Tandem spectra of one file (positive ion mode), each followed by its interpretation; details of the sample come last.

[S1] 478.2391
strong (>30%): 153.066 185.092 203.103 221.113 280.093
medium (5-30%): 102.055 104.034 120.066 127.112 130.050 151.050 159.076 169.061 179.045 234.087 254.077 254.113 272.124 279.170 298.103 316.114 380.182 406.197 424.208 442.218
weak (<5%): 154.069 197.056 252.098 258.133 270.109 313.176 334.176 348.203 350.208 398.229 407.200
C20H36N3O10+; most likely C20H35N3O10 as [M+H]+. No structure assigned. Observed at 3.6 min.
Peak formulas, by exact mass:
  442.218 = C20H32N3O8+ loss of 2 H2O
  424.208 = C20H30N3O7+ loss of 3 H2O
  406.197 = C20H28N3O6+ loss of H8O4
  380.182 = C18H26N3O6+ loss of C2H10O4
  350.208 = C18H28N3O4+
  316.114 = C12H18N3O7+
  313.176 = C15H25N2O5+
  279.170 = C15H23N2O3+
  272.124 = C11H18N3O5+
  254.113 = C11H16N3O4+
  254.077 = C10H12N3O5+
  252.098 = C11H14N3O4+
  234.087 = C11H12N3O3+
  221.113 = C8H17N2O5+
  203.103 = C8H15N2O4+
  185.092 = C8H13N2O3+
  179.045 = C8H7N2O3+
  169.061 = C7H9N2O3+
  159.076 = C6H11N2O3+
  153.066 = C7H9N2O2+
  151.050 = C7H7N2O2+
  130.050 = C5H8NO3+
  127.112 = C8H15O+
  120.066 = C4H10NO3+
  104.034 = C3H6NO3+
  102.055 = C4H8NO2+

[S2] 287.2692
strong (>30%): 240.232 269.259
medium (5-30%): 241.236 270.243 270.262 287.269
C16H35N2O2+; most likely C16H34N2O2 as [M+H]+. No structure assigned. Class: Fatty Acyls. Observed at 5.3 min.
Peak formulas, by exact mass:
  287.269 = precursor
  270.243 = C16H32NO2+ loss of NH3
  269.259 = C16H33N2O+ loss of H2O
  240.232 = C15H30NO+ loss of CH5NO

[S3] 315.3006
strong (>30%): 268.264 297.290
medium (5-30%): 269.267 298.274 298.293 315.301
C18H39N2O2+; most likely C18H38N2O2 as [M+H]+. No structure assigned. Observed at 6.2 min.
Peak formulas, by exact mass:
  315.301 = precursor
  298.274 = C18H36NO2+ loss of NH3
  297.290 = C18H37N2O+ loss of H2O
  268.264 = C17H34NO+ loss of CH5NO

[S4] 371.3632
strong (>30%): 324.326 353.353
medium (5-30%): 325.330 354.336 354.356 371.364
C22H47N2O2+; most likely C22H46N2O2 as [M+H]+. No structure assigned. Observed at 7.2 min.
Peak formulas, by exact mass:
  371.364 = precursor
  354.336 = C22H44NO2+ loss of NH3
  353.353 = C22H45N2O+ loss of H2O
  324.326 = C21H42NO+ loss of CH5NO

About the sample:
Sample origin: Paraburkholderia sp. GV073
Instrument: Q Exactive
Preparation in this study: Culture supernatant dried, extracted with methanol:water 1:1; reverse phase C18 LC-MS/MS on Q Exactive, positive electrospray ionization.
Material: culture supernatant
Extract: methanol-water (1:1)
Medium: R2A
Strain: Paraburkholderia sp. GV073
Method: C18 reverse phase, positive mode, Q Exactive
Study: Populus trees 153 microbial isolates
Tags: Populus tree, Plant-microbiome
Repository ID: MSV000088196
